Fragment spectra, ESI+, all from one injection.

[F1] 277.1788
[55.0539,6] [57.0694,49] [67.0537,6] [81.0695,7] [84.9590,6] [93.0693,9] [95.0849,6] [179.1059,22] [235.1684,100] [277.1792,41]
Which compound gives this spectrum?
Composition C17H25O3+; not identified further. Confidence 1.00. Retention 450 s.
Peak assignments: 277.1792 = C17H25O3+ precursor; 235.1684 = C15H23O2+; 179.1059 = C11H15O2+; 95.0849 = C7H11+; 93.0693 = C7H9+; 81.0695 = C6H9+; 67.0537 = C5H7+; 57.0694 = C4H9+; 55.0539 = C4H7+

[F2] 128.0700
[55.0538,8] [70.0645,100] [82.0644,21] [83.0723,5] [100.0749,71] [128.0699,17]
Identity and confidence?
Composition C6H10NO2+; not identified further. Confidence 0.99. Retention 451 s.
Peak assignments: 128.0699 = C6H10NO2+ precursor; 100.0749 = C5H10NO+; 82.0644 = C5H8N+; 70.0645 = C4H8N+; 55.0538 = C4H7+

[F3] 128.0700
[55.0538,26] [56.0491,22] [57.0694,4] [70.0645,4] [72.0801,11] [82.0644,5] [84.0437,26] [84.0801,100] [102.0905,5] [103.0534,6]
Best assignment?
Composition C6H10NO2+; not identified further. Confidence 0.99. Retention 451 s.
Peak assignments: 84.0801 = C5H10N+; 84.0437 = C4H6NO+; 82.0644 = C5H8N+; 72.0801 = C4H10N+; 56.0491 = C3H6N+; 55.0538 = C4H7+

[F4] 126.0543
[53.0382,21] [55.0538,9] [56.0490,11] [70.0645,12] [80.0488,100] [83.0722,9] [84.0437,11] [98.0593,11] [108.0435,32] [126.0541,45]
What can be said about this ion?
Ion C6H8NO2+, likely [M+H]+ of C6H7NO2; structure open. Confidence 0.77. Retention 451 s.
Peak assignments: 126.0541 = C6H8NO2+ precursor; 108.0435 = C6H6NO+; 98.0593 = C5H8NO+; 84.0437 = C4H6NO+; 80.0488 = C5H6N+; 70.0645 = C4H8N+; 56.0490 = C3H6N+; 55.0538 = C4H7+; 53.0382 = C4H5+
Candidates for C6H7NO2 [M+H]+, with the chance of each: 4-Aminocatechol, Nc1ccc(O)c(O)c1: 12%; 4-iminocyclohexa-1,5-diene-1,3-diol, N=C1C=CC(O)=CC1O: 4%; 3-aminobenzene-1,2-diol, Nc1cccc(O)c1O: 3%; something else: 81%

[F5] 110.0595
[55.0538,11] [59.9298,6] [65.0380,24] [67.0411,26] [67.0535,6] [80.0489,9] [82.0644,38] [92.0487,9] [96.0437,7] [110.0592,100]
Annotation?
Composition C6H8NO+; not identified further. Confidence 1.00. Retention 451 s.
Peak assignments: 110.0592 = C6H8NO+ precursor; 96.0437 = C5H6NO+; 92.0487 = C6H6N+; 82.0644 = C5H8N+; 80.0489 = C5H6N+; 67.0535 = C5H7+; 65.0380 = C5H5+; 55.0538 = C4H7+

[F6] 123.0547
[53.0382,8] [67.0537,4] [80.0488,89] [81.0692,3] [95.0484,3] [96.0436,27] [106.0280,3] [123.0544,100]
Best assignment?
Nicotinamide, C6H6N2O, [M+H]+, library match (level 2). SMILES NC(=O)c1cccnc1 The spectrum does not separate it from Isonicotinamide (NC(=O)c1ccncc1). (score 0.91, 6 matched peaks). Retention 452 s.
Peak assignments: 123.0544 = C6H7N2O+ precursor; 106.0280 = C6H4NO+; 96.0436 = C5H6NO+; 80.0488 = C5H6N+; 53.0382 = C4H5+

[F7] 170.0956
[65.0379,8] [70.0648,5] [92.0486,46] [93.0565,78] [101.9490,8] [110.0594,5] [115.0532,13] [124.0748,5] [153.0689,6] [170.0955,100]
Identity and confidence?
Composition C12H12N+; not identified further. Confidence 1.00. Retention 454 s.
Peak assignments: 170.0955 = C12H12N+ precursor; 153.0689 = C12H9+; 115.0532 = C9H7+; 93.0565 = C6H7N+•; 92.0486 = C6H6N+; 70.0648 = C4H8N+; 65.0379 = C5H5+

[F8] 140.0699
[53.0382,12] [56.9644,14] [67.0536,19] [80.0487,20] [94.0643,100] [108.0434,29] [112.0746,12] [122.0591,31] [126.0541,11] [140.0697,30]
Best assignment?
Composition C7H10NO2+; not identified further. Confidence 1.00. Retention 456 s.
Peak assignments: 140.0697 = C7H10NO2+ precursor; 126.0541 = C6H8NO2+; 122.0591 = C7H8NO+; 112.0746 = C6H10NO+; 108.0434 = C6H6NO+; 94.0643 = C6H8N+; 80.0487 = C5H6N+; 67.0536 = C5H7+; 53.0382 = C4H5+

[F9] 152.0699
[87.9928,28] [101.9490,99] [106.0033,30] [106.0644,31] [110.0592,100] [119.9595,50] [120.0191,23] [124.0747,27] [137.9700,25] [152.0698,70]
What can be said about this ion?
Composition C8H10NO2+; not identified further. Confidence 0.97. Retention 456 s.
Peak assignments: 152.0698 = C8H10NO2+ precursor; 124.0747 = C7H10NO+; 120.0191 = C7H4O2+•; 110.0592 = C6H8NO+; 106.0644 = C7H8N+

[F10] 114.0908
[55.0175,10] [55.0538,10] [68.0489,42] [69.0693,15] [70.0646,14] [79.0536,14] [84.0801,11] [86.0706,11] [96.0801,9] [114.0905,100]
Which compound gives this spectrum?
Composition C6H12NO+; not identified further. Confidence 1.00. Retention 458 s.
Peak assignments: 114.0905 = C6H12NO+ precursor; 96.0801 = C6H10N+; 84.0801 = C5H10N+; 79.0536 = C6H7+; 70.0646 = C4H8N+; 69.0693 = C5H9+; 68.0489 = C4H6N+; 55.0538 = C4H7+; 55.0175 = C3H3O+

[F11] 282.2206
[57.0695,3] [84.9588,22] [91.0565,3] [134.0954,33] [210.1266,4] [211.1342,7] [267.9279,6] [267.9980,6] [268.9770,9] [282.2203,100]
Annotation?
Composition C20H28N+; not identified further. Confidence 0.98. Retention 459 s.
Peak assignments: 282.2203 = C20H28N+ precursor; 211.1342 = C15H17N+•; 210.1266 = C15H16N+; 134.0954 = C9H12N+; 57.0695 = C4H9+
Candidates for C20H27N [M+H]+, with the chance of each: N-phenyl-4-(2,4,4-trimethylpentan-2-yl)aniline, CC(C)(C)CC(C)(C)c1ccc(Nc2ccccc2)cc1: 15%; DBDPA, CC(C)(C)c1ccc(Nc2ccc(C(C)(C)C)cc2)cc1: 4%; something else: 81%

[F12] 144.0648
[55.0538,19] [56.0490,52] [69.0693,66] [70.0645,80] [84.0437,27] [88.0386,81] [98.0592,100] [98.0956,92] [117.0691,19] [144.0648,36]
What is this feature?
Composition C6H10NO3+; not identified further. Confidence 0.98. Retention 459 s.
Peak assignments: 144.0648 = C6H10NO3+ precursor; 98.0592 = C5H8NO+; 88.0386 = C3H6NO2+; 84.0437 = C4H6NO+; 70.0645 = C4H8N+; 69.0693 = C5H9+; 56.0490 = C3H6N+; 55.0538 = C4H7+

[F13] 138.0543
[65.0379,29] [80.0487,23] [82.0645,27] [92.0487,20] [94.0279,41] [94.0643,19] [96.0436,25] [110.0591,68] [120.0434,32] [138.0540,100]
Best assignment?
Composition C7H8NO2+; not identified further. Confidence 1.00. Retention 459 s.
Peak assignments: 138.0540 = C7H8NO2+ precursor; 120.0434 = C7H6NO+; 110.0591 = C6H8NO+; 96.0436 = C5H6NO+; 94.0643 = C6H8N+; 94.0279 = C5H4NO+; 92.0487 = C6H6N+; 82.0645 = C5H8N+; 80.0487 = C5H6N+; 65.0379 = C5H5+

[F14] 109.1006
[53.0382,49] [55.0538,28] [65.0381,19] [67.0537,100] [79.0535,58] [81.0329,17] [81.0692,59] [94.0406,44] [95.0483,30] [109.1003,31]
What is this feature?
Composition C8H13+; not identified further. Confidence 0.99. Retention 459 s.
Peak assignments: 109.1003 = C8H13+ precursor; 81.0692 = C6H9+; 79.0535 = C6H7+; 67.0537 = C5H7+; 65.0381 = C5H5+; 55.0538 = C4H7+; 53.0382 = C4H5+

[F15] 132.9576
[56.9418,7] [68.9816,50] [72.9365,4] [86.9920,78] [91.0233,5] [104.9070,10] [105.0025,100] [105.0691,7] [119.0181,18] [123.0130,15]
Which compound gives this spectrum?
No annotation. Retention 459 s.

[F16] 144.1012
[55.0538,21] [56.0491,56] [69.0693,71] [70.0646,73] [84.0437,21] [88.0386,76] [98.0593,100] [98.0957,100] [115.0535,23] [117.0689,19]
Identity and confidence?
Composition C7H14NO2+; not identified further. Confidence 0.99. Retention 460 s.
Peak assignments: 98.0957 = C6H12N+; 98.0593 = C5H8NO+; 88.0386 = C3H6NO2+; 84.0437 = C4H6NO+; 70.0646 = C4H8N+; 69.0693 = C5H9+; 56.0491 = C3H6N+; 55.0538 = C4H7+

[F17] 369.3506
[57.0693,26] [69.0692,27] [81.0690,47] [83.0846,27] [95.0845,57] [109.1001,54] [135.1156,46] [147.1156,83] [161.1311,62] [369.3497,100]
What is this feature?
Composition C27H45+; not identified further. Confidence 1.00. Retention 460 s.
Peak assignments: 369.3497 = C27H45+ precursor; 161.1311 = C12H17+; 147.1156 = C11H15+; 135.1156 = C10H15+; 109.1001 = C8H13+; 95.0845 = C7H11+; 83.0846 = C6H11+; 81.0690 = C6H9+; 69.0692 = C5H9+; 57.0693 = C4H9+

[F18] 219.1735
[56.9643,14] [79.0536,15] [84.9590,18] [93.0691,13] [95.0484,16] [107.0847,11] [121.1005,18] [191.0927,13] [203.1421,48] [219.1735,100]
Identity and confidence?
Composition C15H23O+; not identified further. Confidence 1.00. Retention 461 s.
Peak assignments: 219.1735 = C15H23O+ precursor; 203.1421 = C14H19O+; 121.1005 = C9H13+; 107.0847 = C8H11+; 95.0484 = C6H7O+; 93.0691 = C7H9+; 79.0536 = C6H7+
Candidates for C15H24O2 [M+H-H2O]+, with the chance of each: 3,5-Di-tert-butyl-4-hydroxybenzyl alcohol, CC(C)(C)c1cc(CO)cc(C(C)(C)C)c1O: 28%; something else: 72%

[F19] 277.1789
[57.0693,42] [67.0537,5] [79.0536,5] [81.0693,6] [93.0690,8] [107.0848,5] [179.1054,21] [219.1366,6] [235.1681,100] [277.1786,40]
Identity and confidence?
Composition C17H25O3+; not identified further. Confidence 1.00. Retention 462 s.
Peak assignments: 277.1786 = C17H25O3+ precursor; 235.1681 = C15H23O2+; 219.1366 = C14H19O2+; 179.1054 = C11H15O2+; 107.0848 = C8H11+; 93.0690 = C7H9+; 81.0693 = C6H9+; 79.0536 = C6H7+; 67.0537 = C5H7+; 57.0693 = C4H9+

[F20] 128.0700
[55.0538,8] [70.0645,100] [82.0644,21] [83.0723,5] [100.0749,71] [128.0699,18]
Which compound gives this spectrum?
Composition C6H10NO2+; not identified further. Confidence 0.99. Retention 462 s.
Peak assignments: 128.0699 = C6H10NO2+ precursor; 100.0749 = C5H10NO+; 82.0644 = C5H8N+; 70.0645 = C4H8N+; 55.0538 = C4H7+
Candidates for C6H9NO2 [M+H]+, with the chance of each: 5,6,7,7a-tetrahydro-3H-pyrrolo[1,2-c][1,3]oxazol-1-one, O=C1OCN2CCCC12: 21%; something else: 79%

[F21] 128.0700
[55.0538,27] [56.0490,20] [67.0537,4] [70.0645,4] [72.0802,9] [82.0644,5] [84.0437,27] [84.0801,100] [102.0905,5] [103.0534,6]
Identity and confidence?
Composition C6H10NO2+; not identified further. Confidence 0.99. Retention 463 s.
Peak assignments: 84.0801 = C5H10N+; 84.0437 = C4H6NO+; 82.0644 = C5H8N+; 72.0802 = C4H10N+; 67.0537 = C5H7+; 56.0490 = C3H6N+; 55.0538 = C4H7+

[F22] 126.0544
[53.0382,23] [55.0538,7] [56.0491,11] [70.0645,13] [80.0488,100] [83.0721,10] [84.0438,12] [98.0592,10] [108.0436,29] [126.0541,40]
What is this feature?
Composition C6H8NO2+; not identified further. Confidence 1.00. Retention 463 s.
Peak assignments: 126.0541 = C6H8NO2+ precursor; 108.0436 = C6H6NO+; 98.0592 = C5H8NO+; 84.0438 = C4H6NO+; 80.0488 = C5H6N+; 70.0645 = C4H8N+; 56.0491 = C3H6N+; 55.0538 = C4H7+; 53.0382 = C4H5+

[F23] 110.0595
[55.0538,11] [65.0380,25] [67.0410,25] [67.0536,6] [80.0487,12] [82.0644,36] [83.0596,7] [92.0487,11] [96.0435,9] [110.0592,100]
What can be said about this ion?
Composition C6H8NO+; not identified further. May be an in-source fragment. Confidence 1.00. Retention 463 s.
Peak assignments: 110.0592 = C6H8NO+ precursor; 96.0435 = C5H6NO+; 92.0487 = C6H6N+; 82.0644 = C5H8N+; 80.0487 = C5H6N+; 67.0536 = C5H7+; 65.0380 = C5H5+; 55.0538 = C4H7+

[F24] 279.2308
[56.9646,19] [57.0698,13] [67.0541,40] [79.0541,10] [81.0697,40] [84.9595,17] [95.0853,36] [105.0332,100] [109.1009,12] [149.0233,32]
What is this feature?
Composition C18H31O2+; not identified further. Likely class: Fatty Acyls. Confidence 1.00. Retention 464 s.
Peak assignments: 109.1009 = C8H13+; 105.0332 = C7H5O+; 95.0853 = C7H11+; 81.0697 = C6H9+; 79.0541 = C6H7+; 67.0541 = C5H7+; 57.0698 = C4H9+

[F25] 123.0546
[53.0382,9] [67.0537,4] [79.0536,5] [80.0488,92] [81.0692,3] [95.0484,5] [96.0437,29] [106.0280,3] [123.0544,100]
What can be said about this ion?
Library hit: Nicotinamide; C6H6N2O; [M+H]+; O=C(N)c1cccnc1. Alternative with the same formula: Isonicotinamide (NC(=O)c1ccncc1). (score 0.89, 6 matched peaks). Retention 464 s.
Peak assignments: 123.0544 = C6H7N2O+ precursor; 106.0280 = C6H4NO+; 96.0437 = C5H6NO+; 80.0488 = C5H6N+; 53.0382 = C4H5+

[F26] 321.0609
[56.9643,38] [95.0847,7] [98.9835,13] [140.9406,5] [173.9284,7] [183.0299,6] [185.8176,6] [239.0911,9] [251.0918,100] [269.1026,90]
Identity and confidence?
Unknown. Retention 465 s.

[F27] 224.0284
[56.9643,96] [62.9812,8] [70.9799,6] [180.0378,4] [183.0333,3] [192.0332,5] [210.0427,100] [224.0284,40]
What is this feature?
Unassigned. Retention 465 s.

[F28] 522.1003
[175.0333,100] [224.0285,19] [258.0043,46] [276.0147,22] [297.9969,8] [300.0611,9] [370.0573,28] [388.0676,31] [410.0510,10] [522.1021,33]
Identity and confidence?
No annotation. Retention 466 s.

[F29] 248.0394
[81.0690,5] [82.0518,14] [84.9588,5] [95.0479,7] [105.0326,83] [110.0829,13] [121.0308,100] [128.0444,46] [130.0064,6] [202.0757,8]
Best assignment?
No confident match or formula. Retention 467 s.

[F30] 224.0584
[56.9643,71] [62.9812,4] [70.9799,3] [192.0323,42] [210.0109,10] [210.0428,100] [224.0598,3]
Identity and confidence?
Not annotated. Retention 467 s.

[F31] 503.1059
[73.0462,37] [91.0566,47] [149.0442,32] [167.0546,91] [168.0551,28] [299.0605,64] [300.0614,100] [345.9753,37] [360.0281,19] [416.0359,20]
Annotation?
Unknown. Retention 468 s.

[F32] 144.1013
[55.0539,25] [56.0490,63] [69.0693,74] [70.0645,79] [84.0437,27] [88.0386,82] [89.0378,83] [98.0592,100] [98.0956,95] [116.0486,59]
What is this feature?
Composition C7H14NO2+; not identified further. Confidence 0.99. Retention 472 s.
Peak assignments: 98.0956 = C6H12N+; 98.0592 = C5H8NO+; 88.0386 = C3H6NO2+; 84.0437 = C4H6NO+; 70.0645 = C4H8N+; 69.0693 = C5H9+; 56.0490 = C3H6N+; 55.0539 = C4H7+

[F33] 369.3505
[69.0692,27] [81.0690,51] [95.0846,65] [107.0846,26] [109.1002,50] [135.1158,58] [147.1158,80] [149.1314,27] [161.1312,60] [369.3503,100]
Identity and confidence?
Composition C27H45+; not identified further. Confidence 1.00. Retention 472 s.
Peak assignments: 369.3503 = C27H45+ precursor; 161.1312 = C12H17+; 149.1314 = C11H17+; 147.1158 = C11H15+; 135.1158 = C10H15+; 109.1002 = C8H13+; 107.0846 = C8H11+; 95.0846 = C7H11+; 81.0690 = C6H9+; 69.0692 = C5H9+

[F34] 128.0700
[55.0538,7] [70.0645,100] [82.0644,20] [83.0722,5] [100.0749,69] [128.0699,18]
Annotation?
Composition C6H10NO2+; not identified further. Confidence 0.99. Retention 474 s.
Peak assignments: 128.0699 = C6H10NO2+ precursor; 100.0749 = C5H10NO+; 82.0644 = C5H8N+; 70.0645 = C4H8N+; 55.0538 = C4H7+
Candidates for C6H9NO2 [M+H]+, with the chance of each: 5,6,7,7a-tetrahydro-3H-pyrrolo[1,2-c][1,3]oxazol-1-one, O=C1OCN2CCCC12: 21%; something else: 79%

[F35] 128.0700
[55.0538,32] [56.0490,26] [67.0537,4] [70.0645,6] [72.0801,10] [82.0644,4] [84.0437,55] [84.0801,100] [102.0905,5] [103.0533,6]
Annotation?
Composition C6H10NO2+; not identified further. Confidence 0.99. Retention 474 s.
Peak assignments: 84.0801 = C5H10N+; 84.0437 = C4H6NO+; 82.0644 = C5H8N+; 72.0801 = C4H10N+; 70.0645 = C4H8N+; 67.0537 = C5H7+; 56.0490 = C3H6N+; 55.0538 = C4H7+

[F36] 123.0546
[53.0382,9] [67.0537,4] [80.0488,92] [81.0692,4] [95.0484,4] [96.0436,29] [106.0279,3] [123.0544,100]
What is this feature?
[M+H]+ of Nicotinamide (C6H6N2O); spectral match. NC(=O)c1cccnc1. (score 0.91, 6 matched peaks). Retention 475 s.
Peak assignments: 123.0544 = C6H7N2O+ precursor; 106.0279 = C6H4NO+; 96.0436 = C5H6NO+; 80.0488 = C5H6N+; 53.0382 = C4H5+

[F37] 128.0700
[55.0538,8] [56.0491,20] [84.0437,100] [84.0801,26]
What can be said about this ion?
Composition C6H10NO2+; not identified further. Confidence 0.99. Retention 476 s.
Peak assignments: 84.0801 = C5H10N+; 84.0437 = C4H6NO+; 56.0491 = C3H6N+; 55.0538 = C4H7+

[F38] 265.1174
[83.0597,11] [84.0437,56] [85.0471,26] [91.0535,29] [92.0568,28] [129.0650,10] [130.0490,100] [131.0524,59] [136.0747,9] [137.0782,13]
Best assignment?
Best structure, with high confidence: Phenylacetylglutamine, NC(=O)CCC(NC(=O)Cc1ccccc1)C(=O)O (C13H16N2O4, [M+H]+). Likely class: Carboxylic acids and derivatives. Confidence 1.00. Retention 477 s.
Peak assignments: 136.0747 = C8H10NO+ from *NC(=O)Cc1ccccc1; 130.0490 = C5H8NO3+ from *C(CCC(N)=O)C(=O)O; 129.0650 = C5H9N2O2+; 91.0535 = C7H7+ benzyl/tropylium; 84.0437 = C4H6NO+; 83.0597 = C4H7N2+
Candidates for C13H16N2O4 [M+H]+, with the chance of each: Phenylacetylglutamine, NC(=O)CCC(NC(=O)Cc1ccccc1)C(=O)O: 100%; something else: 0%

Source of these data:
Species: Homo sapiens
Instrument: Orbitrap Fusion Lumos
Material: plasma (NIST RM 8231 suite)
Method: C18 HSS T3, positive mode
Extract: cold ethanol protein precipitation
Group: suite 3 material B
Dataset: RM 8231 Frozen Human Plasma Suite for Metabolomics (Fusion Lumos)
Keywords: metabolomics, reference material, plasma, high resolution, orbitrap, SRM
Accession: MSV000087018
